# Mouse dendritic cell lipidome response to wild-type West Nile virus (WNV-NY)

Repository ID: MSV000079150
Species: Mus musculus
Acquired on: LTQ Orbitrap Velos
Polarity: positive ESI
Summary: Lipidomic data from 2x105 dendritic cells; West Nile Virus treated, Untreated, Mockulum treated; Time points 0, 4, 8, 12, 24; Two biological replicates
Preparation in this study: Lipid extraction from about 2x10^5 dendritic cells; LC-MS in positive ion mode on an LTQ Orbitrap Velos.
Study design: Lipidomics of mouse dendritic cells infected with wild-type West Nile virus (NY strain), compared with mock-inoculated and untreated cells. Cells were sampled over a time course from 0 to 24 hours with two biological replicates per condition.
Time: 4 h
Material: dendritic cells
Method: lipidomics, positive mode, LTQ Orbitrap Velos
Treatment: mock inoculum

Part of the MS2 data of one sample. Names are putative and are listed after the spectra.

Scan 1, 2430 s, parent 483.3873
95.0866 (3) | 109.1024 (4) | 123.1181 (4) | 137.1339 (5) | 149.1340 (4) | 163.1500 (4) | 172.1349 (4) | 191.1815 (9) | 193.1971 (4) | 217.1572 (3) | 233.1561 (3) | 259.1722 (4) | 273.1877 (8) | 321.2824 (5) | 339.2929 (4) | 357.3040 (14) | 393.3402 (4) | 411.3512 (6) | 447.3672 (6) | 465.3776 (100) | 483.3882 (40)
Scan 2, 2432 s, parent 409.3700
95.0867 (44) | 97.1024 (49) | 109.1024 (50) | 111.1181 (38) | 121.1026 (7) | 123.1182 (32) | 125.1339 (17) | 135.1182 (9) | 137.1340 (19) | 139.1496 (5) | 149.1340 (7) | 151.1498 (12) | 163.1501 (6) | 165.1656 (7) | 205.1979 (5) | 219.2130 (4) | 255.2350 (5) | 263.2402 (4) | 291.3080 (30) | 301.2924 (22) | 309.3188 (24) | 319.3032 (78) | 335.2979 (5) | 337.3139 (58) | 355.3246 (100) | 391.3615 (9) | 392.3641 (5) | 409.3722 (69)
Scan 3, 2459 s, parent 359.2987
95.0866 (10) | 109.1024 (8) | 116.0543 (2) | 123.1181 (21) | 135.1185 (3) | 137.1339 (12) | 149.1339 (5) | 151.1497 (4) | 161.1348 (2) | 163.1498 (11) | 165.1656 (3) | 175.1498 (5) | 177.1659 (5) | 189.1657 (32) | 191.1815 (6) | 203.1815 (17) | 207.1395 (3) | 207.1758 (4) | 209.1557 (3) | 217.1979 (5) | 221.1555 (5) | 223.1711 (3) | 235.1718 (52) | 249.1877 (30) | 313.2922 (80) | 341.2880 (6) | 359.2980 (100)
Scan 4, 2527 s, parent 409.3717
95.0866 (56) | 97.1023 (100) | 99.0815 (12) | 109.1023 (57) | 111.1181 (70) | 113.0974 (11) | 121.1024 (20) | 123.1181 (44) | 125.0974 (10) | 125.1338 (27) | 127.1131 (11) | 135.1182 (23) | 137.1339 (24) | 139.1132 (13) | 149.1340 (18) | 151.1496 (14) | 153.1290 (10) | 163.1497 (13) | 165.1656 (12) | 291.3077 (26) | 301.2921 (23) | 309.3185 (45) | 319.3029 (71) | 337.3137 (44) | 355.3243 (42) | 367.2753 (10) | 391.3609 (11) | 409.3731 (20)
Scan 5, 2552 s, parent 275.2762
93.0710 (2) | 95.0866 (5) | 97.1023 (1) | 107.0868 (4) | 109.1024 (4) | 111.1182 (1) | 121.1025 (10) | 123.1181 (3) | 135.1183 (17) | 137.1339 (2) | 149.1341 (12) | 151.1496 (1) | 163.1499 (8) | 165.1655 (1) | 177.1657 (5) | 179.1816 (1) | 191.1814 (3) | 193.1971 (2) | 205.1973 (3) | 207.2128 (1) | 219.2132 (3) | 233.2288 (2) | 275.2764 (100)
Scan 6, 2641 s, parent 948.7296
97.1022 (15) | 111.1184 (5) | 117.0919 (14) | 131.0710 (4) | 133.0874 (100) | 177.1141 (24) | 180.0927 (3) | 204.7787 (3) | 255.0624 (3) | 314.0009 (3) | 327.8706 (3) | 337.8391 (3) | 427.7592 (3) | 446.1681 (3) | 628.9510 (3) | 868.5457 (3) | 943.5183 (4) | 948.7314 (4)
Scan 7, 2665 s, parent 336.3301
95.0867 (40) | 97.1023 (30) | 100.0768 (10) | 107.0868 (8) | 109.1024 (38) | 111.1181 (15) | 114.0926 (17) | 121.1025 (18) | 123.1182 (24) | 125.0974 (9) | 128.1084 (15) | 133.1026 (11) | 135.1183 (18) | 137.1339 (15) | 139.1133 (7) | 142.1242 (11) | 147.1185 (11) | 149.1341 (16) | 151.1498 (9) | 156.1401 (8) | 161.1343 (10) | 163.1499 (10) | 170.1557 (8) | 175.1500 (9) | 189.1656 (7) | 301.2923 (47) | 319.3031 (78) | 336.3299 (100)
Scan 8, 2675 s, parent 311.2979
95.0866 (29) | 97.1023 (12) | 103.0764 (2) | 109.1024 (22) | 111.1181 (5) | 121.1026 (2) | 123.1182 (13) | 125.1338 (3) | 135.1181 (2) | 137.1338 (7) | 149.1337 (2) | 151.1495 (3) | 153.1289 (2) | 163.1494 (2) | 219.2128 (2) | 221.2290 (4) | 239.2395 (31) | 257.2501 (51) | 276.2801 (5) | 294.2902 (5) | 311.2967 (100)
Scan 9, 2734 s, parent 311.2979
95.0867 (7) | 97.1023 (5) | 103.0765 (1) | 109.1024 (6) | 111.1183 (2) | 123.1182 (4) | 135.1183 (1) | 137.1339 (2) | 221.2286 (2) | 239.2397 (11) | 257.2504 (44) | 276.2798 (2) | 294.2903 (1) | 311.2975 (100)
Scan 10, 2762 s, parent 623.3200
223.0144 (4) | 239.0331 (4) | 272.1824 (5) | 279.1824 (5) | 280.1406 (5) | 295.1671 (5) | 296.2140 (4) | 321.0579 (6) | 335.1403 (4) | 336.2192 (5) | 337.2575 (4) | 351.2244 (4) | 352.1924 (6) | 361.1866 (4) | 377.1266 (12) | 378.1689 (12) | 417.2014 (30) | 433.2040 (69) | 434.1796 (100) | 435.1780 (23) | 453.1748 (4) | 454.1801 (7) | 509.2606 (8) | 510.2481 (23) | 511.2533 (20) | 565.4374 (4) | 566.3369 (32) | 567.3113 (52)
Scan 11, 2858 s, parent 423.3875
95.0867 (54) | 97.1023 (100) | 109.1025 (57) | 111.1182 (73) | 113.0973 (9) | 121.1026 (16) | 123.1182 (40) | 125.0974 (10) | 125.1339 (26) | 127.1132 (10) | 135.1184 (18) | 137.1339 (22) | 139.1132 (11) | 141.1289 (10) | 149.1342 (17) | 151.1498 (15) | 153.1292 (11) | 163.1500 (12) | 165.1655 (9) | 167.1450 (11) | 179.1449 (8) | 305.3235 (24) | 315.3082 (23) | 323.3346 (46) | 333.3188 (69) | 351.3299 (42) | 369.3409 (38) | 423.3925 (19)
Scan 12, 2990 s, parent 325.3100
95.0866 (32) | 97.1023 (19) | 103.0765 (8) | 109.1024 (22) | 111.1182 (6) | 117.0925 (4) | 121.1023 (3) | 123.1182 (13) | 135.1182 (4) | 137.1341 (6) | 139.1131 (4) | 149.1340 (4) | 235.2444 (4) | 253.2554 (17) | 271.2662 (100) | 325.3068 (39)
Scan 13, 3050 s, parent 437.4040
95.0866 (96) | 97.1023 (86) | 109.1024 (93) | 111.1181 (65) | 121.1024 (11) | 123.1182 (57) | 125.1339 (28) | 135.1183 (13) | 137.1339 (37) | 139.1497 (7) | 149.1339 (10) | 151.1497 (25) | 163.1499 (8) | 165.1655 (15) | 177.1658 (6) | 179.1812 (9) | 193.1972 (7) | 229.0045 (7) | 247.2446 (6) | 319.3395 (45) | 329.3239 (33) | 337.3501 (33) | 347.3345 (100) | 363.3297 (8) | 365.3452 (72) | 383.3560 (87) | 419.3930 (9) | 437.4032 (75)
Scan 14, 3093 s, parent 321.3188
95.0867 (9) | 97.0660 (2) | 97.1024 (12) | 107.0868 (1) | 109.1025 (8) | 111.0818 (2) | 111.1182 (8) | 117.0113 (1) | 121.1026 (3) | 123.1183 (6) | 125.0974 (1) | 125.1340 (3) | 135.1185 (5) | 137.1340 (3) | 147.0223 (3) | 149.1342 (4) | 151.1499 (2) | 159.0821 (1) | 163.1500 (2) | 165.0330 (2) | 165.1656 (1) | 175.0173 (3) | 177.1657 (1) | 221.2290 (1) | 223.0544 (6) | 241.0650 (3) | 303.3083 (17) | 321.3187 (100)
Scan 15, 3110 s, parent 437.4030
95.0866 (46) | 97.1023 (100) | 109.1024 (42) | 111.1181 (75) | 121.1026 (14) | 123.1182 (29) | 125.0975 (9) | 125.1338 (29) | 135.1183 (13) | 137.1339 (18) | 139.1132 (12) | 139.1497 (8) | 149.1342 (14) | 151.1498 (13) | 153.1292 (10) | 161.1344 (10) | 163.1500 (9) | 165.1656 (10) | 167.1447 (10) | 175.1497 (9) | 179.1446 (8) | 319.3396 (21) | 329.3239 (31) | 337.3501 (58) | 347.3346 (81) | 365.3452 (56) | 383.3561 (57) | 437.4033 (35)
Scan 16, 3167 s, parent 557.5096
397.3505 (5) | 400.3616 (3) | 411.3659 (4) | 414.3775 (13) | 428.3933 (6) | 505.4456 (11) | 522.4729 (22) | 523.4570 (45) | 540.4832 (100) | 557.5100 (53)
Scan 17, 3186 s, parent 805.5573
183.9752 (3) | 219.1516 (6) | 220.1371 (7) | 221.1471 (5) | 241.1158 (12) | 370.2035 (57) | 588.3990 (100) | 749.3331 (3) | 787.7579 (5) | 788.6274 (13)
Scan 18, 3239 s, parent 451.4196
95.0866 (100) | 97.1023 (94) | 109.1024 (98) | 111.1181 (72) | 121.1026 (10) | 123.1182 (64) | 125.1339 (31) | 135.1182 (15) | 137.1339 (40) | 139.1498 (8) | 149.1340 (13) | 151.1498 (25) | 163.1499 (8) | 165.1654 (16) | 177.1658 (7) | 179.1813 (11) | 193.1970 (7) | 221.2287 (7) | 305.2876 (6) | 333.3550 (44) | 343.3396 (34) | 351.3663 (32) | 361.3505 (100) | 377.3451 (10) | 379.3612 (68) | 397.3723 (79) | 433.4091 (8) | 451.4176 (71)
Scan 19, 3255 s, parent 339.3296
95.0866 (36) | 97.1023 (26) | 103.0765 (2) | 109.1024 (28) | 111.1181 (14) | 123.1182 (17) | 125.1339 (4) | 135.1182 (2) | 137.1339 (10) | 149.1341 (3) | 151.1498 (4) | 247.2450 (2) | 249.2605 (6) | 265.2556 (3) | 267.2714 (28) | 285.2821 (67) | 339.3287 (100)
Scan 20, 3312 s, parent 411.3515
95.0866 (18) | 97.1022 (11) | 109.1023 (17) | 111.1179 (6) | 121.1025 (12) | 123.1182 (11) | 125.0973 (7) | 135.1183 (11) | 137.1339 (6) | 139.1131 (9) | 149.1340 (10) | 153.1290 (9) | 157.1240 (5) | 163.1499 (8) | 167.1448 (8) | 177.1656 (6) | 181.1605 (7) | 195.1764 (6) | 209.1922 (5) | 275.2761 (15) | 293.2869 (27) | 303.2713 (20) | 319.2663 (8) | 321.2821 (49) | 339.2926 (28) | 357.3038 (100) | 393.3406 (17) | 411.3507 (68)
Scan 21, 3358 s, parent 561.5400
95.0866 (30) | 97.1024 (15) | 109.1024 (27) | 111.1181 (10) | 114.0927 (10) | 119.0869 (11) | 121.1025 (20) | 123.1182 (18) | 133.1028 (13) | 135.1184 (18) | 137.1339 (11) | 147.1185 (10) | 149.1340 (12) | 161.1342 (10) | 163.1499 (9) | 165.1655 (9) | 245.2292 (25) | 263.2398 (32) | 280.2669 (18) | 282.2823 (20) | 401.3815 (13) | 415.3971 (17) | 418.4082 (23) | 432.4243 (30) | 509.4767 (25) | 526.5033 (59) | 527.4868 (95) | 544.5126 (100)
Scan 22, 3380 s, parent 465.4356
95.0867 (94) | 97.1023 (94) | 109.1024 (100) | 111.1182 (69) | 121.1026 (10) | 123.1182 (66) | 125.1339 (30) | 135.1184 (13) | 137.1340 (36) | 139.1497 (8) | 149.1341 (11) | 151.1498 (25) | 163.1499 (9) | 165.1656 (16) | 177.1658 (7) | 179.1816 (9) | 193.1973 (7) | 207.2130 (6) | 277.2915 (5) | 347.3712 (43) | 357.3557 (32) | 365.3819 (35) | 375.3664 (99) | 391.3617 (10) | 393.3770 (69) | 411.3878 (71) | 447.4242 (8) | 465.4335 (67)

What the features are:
1 (483.3873): Likely formula C32H50O3 ([M+H]+, ion C32H51O3+). Confidence 0.84.
Peak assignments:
- 137.1339: C10H17+
- 163.1500: C12H19+
- 191.1815: C14H23+
- 259.1722: C17H23O2+
- 273.1877: C18H25O2+
- 321.2824: C21H37O2+
- 339.2929: C21H39O3+
- 447.3672: C32H47O+
- 465.3776: C32H49O2+
- 483.3882: C32H51O3+ (precursor)
2 (409.3700): Ion formula C26H49O3+; adduct and structure open. Confidence 0.93.
Peak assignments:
- 95.0867: C7H11+
- 97.1024: C7H13+
- 109.1024: C8H13+
- 111.1181: C8H15+
- 121.1026: C9H13+
- 123.1182: C9H15+
- 125.1339: C9H17+
- 135.1182: C10H15+
- 137.1340: C10H17+
- 139.1496: C10H19+
- 149.1340: C11H17+
- 151.1498: C11H19+
- 163.1501: C12H19+
- 165.1656: C12H21+
- 205.1979: C15H25+
- 219.2130: C16H27+
- 255.2350: C16H31O2+
- 263.2402: C18H31O+
- 291.3080: C21H39+
- 309.3188: C21H41O+
- 319.3032: C22H39O+
- 335.2979: C22H39O2+
- 337.3139: C22H41O2+
- 355.3246: C22H43O3+
- 391.3615: C26H47O2+
- 409.3722: C26H49O3+ (precursor)
3 (359.2987): Ion formula C24H39O2+; adduct and structure open. Confidence 0.96.
Peak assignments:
- 95.0866: C7H11+
- 109.1024: C8H13+
- 123.1181: C9H15+
- 135.1185: C10H15+
- 137.1339: C10H17+
- 149.1339: C11H17+
- 151.1497: C11H19+
- 163.1498: C12H19+
- 175.1498: C13H19+
- 177.1659: C13H21+
- 189.1657: C14H21+
- 191.1815: C14H23+
- 203.1815: C15H23+
- 207.1758: C14H23O+
- 217.1979: C16H25+
- 221.1555: C14H21O2+
- 223.1711: C14H23O2+
- 235.1718: C15H23O2+
- 249.1877: C16H25O2+
- 313.2922: C23H37+
- 341.2880: C24H37O+
- 359.2980: C24H39O2+ (precursor)
4 (409.3717): Ion formula C26H49O3+; adduct and structure open.
Peak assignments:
- 95.0866: C7H11+
- 97.1023: C7H13+
- 99.0815: C6H11O+
- 109.1023: C8H13+
- 111.1181: C8H15+
- 113.0974: C7H13O+
- 121.1024: C9H13+
- 123.1181: C9H15+
- 125.0974: C8H13O+
- 125.1338: C9H17+
- 127.1131: C8H15O+
- 135.1182: C10H15+
- 137.1339: C10H17+
- 139.1132: C9H15O+
- 149.1340: C11H17+
- 151.1496: C11H19+
- 153.1290: C10H17O+
- 163.1497: C12H19+
- 165.1656: C12H21+
- 291.3077: C21H39+
- 309.3185: C21H41O+
- 319.3029: C22H39O+
- 337.3137: C22H41O2+
- 355.3243: C22H43O3+
- 391.3609: C26H47O2+
- 409.3731: C26H49O3+ (precursor)
5 (275.2762): Ion formula C20H35+; adduct and structure open. Confidence 1.00.
Peak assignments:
- 93.0710: C7H9+
- 95.0866: C7H11+
- 97.1023: C7H13+
- 107.0868: C8H11+
- 109.1024: C8H13+
- 111.1182: C8H15+
- 121.1025: C9H13+
- 123.1181: C9H15+
- 135.1183: C10H15+
- 137.1339: C10H17+
- 149.1341: C11H17+
- 151.1496: C11H19+
- 163.1499: C12H19+
- 165.1655: C12H21+
- 177.1657: C13H21+
- 179.1816: C13H23+
- 191.1814: C14H23+
- 193.1971: C14H25+
- 205.1973: C15H25+
- 219.2132: C16H27+
- 233.2288: C17H29+
- 275.2764: C20H35+ (precursor)
6 (948.7296): Likely formula C48H98O16 ([M+NH4]+, ion C48H102NO16+). Confidence 0.91.
Peak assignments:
- 97.1022: C7H13+
- 111.1184: C8H15+
- 117.0919: C6H13O2+
- 131.0710: C6H11O3+
- 133.0874: C6H13O3+
- 177.1141: C8H17O4+
- 948.7314: C48H102NO16+ (precursor)
Possible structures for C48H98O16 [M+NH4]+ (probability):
- CCCCCCCCCCCCCCCCCCOCCOCCOCCOCCOCCOCCOCCOCCOCCOCCOCCOCCOCCOCCOCCO: 30%
- something else: 70%
7 (336.3301): Ion formula probably C22H42NO+.
Peak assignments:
- 95.0867: C7H11+
- 97.1023: C7H13+
- 100.0768: C5H10NO+
- 107.0868: C8H11+
- 109.1024: C8H13+
- 111.1181: C8H15+
- 114.0926: C6H12NO+
- 121.1025: C9H13+
- 123.1182: C9H15+
- 125.0974: C8H13O+
- 128.1084: C7H14NO+
- 133.1026: C10H13+
- 135.1183: C10H15+
- 137.1339: C10H17+
- 139.1133: C9H15O+
- 142.1242: C8H16NO+
- 147.1185: C11H15+
- 149.1341: C11H17+
- 151.1498: C11H19+
- 156.1401: C9H18NO+
- 161.1343: C12H17+
- 163.1499: C12H19+
- 170.1557: C10H20NO+
- 175.1500: C13H19+
- 301.2923: C22H37+
- 319.3031: C22H39O+
- 336.3299: C22H42NO+ (precursor)
8 (311.2979): Ion formula C20H39O2+; adduct and structure open. Confidence 0.98.
Peak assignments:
- 95.0866: C7H11+
- 97.1023: C7H13+
- 103.0764: C5H11O2+
- 109.1024: C8H13+
- 111.1181: C8H15+
- 123.1182: C9H15+
- 125.1338: C9H17+
- 135.1181: C10H15+
- 137.1338: C10H17+
- 149.1337: C11H17+
- 151.1495: C11H19+
- 221.2290: C16H29+
- 239.2395: C16H31O+
- 257.2501: C16H33O2+
- 311.2967: C20H39O2+ (precursor)
9 (311.2979): Ion formula C20H39O2+; adduct and structure open. Confidence 0.98.
Peak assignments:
- 95.0867: C7H11+
- 97.1023: C7H13+
- 109.1024: C8H13+
- 123.1182: C9H15+
- 137.1339: C10H17+
- 239.2397: C16H31O+
- 257.2504: C16H33O2+
- 311.2975: C20H39O2+ (precursor)
10 (623.3200): No annotation.
11 (423.3875): Ion formula probably C27H51O3+. Confidence 0.81.
Peak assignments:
- 95.0867: C7H11+
- 97.1023: C7H13+
- 109.1025: C8H13+
- 111.1182: C8H15+
- 113.0973: C7H13O+
- 121.1026: C9H13+
- 123.1182: C9H15+
- 125.0974: C8H13O+
- 125.1339: C9H17+
- 127.1132: C8H15O+
- 135.1184: C10H15+
- 137.1339: C10H17+
- 139.1132: C9H15O+
- 141.1289: C9H17O+
- 149.1342: C11H17+
- 151.1498: C11H19+
- 153.1292: C10H17O+
- 163.1500: C12H19+
- 165.1655: C12H21+
- 167.1450: C11H19O+
- 179.1449: C12H19O+
- 305.3235: C22H41+
- 323.3346: C22H43O+
- 333.3188: C23H41O+
- 351.3299: C23H43O2+
- 369.3409: C23H45O3+
- 423.3925: C27H51O3+ (precursor)
12 (325.3100): Ion formula C21H41O2+; adduct and structure open.
Peak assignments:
- 95.0866: C7H11+
- 97.1023: C7H13+
- 103.0765: C5H11O2+
- 109.1024: C8H13+
- 111.1182: C8H15+
- 123.1182: C9H15+
- 137.1341: C10H17+
- 253.2554: C17H33O+
- 271.2662: C17H35O2+
Possible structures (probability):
- cyclobutyl heptadecanoate, CCCCCCCCCCCCCCCCC(=O)OC1CCC1 as [M+H]+: 18%
- CCCCCCCCCCCCCCCCC(=O)OC(C)C(C)O as [M+H-H2O]+: 3%
- something else: 79%
13 (437.4040): Ion formula probably C28H53O3+.
Peak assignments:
- 95.0866: C7H11+
- 97.1023: C7H13+
- 109.1024: C8H13+
- 111.1181: C8H15+
- 121.1024: C9H13+
- 123.1182: C9H15+
- 125.1339: C9H17+
- 135.1183: C10H15+
- 137.1339: C10H17+
- 139.1497: C10H19+
- 149.1339: C11H17+
- 151.1497: C11H19+
- 163.1499: C12H19+
- 165.1655: C12H21+
- 177.1658: C13H21+
- 179.1812: C13H23+
- 193.1972: C14H25+
- 247.2446: C18H31+
- 319.3395: C23H43+
- 337.3501: C23H45O+
- 347.3345: C24H43O+
- 363.3297: C24H43O2+
- 365.3452: C24H45O2+
- 383.3560: C24H47O3+
- 419.3930: C28H51O2+
- 437.4032: C28H53O3+ (precursor)
14 (321.3188): Ion formula C22H41O+; adduct and structure open. Class: Fatty Acyls.
Peak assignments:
- 95.0867: C7H11+
- 97.0660: C6H9O+
- 97.1024: C7H13+
- 107.0868: C8H11+
- 109.1025: C8H13+
- 111.0818: C7H11O+
- 111.1182: C8H15+
- 121.1026: C9H13+
- 123.1183: C9H15+
- 125.0974: C8H13O+
- 125.1340: C9H17+
- 135.1185: C10H15+
- 137.1340: C10H17+
- 149.1342: C11H17+
- 151.1499: C11H19+
- 163.1500: C12H19+
- 165.1656: C12H21+
- 177.1657: C13H21+
- 221.2290: C16H29+
- 303.3083: C22H39+
- 321.3187: C22H41O+ (precursor)
15 (437.4030): Ion formula probably C28H53O3+.
Peak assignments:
- 95.0866: C7H11+
- 97.1023: C7H13+
- 109.1024: C8H13+
- 111.1181: C8H15+
- 121.1026: C9H13+
- 123.1182: C9H15+
- 125.0975: C8H13O+
- 125.1338: C9H17+
- 135.1183: C10H15+
- 137.1339: C10H17+
- 139.1132: C9H15O+
- 139.1497: C10H19+
- 149.1342: C11H17+
- 151.1498: C11H19+
- 153.1292: C10H17O+
- 161.1344: C12H17+
- 163.1500: C12H19+
- 165.1656: C12H21+
- 167.1447: C11H19O+
- 175.1497: C13H19+
- 179.1446: C12H19O+
- 319.3396: C23H43+
- 337.3501: C23H45O+
- 347.3346: C24H43O+
- 365.3452: C24H45O2+
- 383.3561: C24H47O3+
- 437.4033: C28H53O3+ (precursor)
16 (557.5096): Likely formula C36H64N2O2 ([M+H]+, ion C36H65N2O2+). Confidence 0.91.
Peak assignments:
- 397.3505: C28H45O+
- 414.3775: C28H48NO+
- 428.3933: C29H50NO+
- 522.4729: C36H60NO+
- 540.4832: C36H62NO2+
- 557.5100: C36H65N2O2+ (precursor)
17 (805.5573): No confident match or formula.
18 (451.4196): Ion formula C29H55O3+; adduct and structure open.
Peak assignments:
- 95.0866: C7H11+
- 97.1023: C7H13+
- 109.1024: C8H13+
- 111.1181: C8H15+
- 121.1026: C9H13+
- 123.1182: C9H15+
- 125.1339: C9H17+
- 135.1182: C10H15+
- 137.1339: C10H17+
- 139.1498: C10H19+
- 149.1340: C11H17+
- 151.1498: C11H19+
- 163.1499: C12H19+
- 165.1654: C12H21+
- 177.1658: C13H21+
- 179.1813: C13H23+
- 193.1970: C14H25+
- 221.2287: C16H29+
- 305.2876: C21H37O+
- 333.3550: C24H45+
- 351.3663: C24H47O+
- 361.3505: C25H45O+
- 377.3451: C25H45O2+
- 379.3612: C25H47O2+
- 397.3723: C25H49O3+
- 433.4091: C29H53O2+
- 451.4176: C29H55O3+ (precursor)
19 (339.3296): Ion formula C22H43O2+; adduct and structure open.
Peak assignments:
- 95.0866: C7H11+
- 97.1023: C7H13+
- 109.1024: C8H13+
- 111.1181: C8H15+
- 123.1182: C9H15+
- 125.1339: C9H17+
- 137.1339: C10H17+
- 149.1341: C11H17+
- 151.1498: C11H19+
- 249.2605: C18H33+
- 265.2556: C18H33O+
- 267.2714: C18H35O+
- 285.2821: C18H37O2+
- 339.3287: C22H43O2+ (precursor)
20 (411.3515): Ion formula probably C25H47O4+. Confidence 0.74.
Peak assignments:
- 95.0866: C7H11+
- 97.1022: C7H13+
- 109.1023: C8H13+
- 111.1179: C8H15+
- 121.1025: C9H13+
- 123.1182: C9H15+
- 125.0973: C8H13O+
- 135.1183: C10H15+
- 137.1339: C10H17+
- 139.1131: C9H15O+
- 149.1340: C11H17+
- 153.1290: C10H17O+
- 157.1240: C9H17O2+
- 163.1499: C12H19+
- 167.1448: C11H19O+
- 177.1656: C13H21+
- 181.1605: C12H21O+
- 195.1764: C13H23O+
- 209.1922: C14H25O+
- 275.2761: C20H35+
- 293.2869: C20H37O+
- 321.2821: C21H37O2+
- 339.2926: C21H39O3+
- 357.3038: C21H41O4+
- 393.3406: C25H45O3+
- 411.3507: C25H47O4+ (precursor)
21 (561.5400): Ion formula probably C36H69N2O2+.
Peak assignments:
- 95.0866: C7H11+
- 97.1024: C7H13+
- 109.1024: C8H13+
- 111.1181: C8H15+
- 114.0927: C6H12NO+
- 119.0869: C9H11+
- 121.1025: C9H13+
- 123.1182: C9H15+
- 133.1028: C10H13+
- 135.1184: C10H15+
- 137.1339: C10H17+
- 147.1185: C11H15+
- 149.1340: C11H17+
- 161.1342: C12H17+
- 163.1499: C12H19+
- 165.1655: C12H21+
- 245.2292: C18H29+
- 263.2398: C18H31O+
- 280.2669: C18H34NO+
- 282.2823: C18H36NO+
- 401.3815: C28H49O+
- 415.3971: C29H51O+
- 418.4082: C28H52NO+
- 432.4243: C29H54NO+
- 526.5033: C36H64NO+
- 544.5126: C36H66NO2+
22 (465.4356): Ion formula probably C30H57O3+.
Peak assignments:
- 95.0867: C7H11+
- 97.1023: C7H13+
- 109.1024: C8H13+
- 111.1182: C8H15+
- 121.1026: C9H13+
- 123.1182: C9H15+
- 125.1339: C9H17+
- 135.1184: C10H15+
- 137.1340: C10H17+
- 139.1497: C10H19+
- 149.1341: C11H17+
- 151.1498: C11H19+
- 163.1499: C12H19+
- 165.1656: C12H21+
- 177.1658: C13H21+
- 179.1816: C13H23+
- 193.1973: C14H25+
- 207.2130: C15H27+
- 277.2915: C20H37+
- 347.3712: C25H47+
- 365.3819: C25H49O+
- 375.3664: C26H47O+
- 391.3617: C26H47O2+
- 393.3770: C26H49O2+
- 411.3878: C26H51O3+
- 447.4242: C30H55O2+
- 465.4335: C30H57O3+ (precursor)
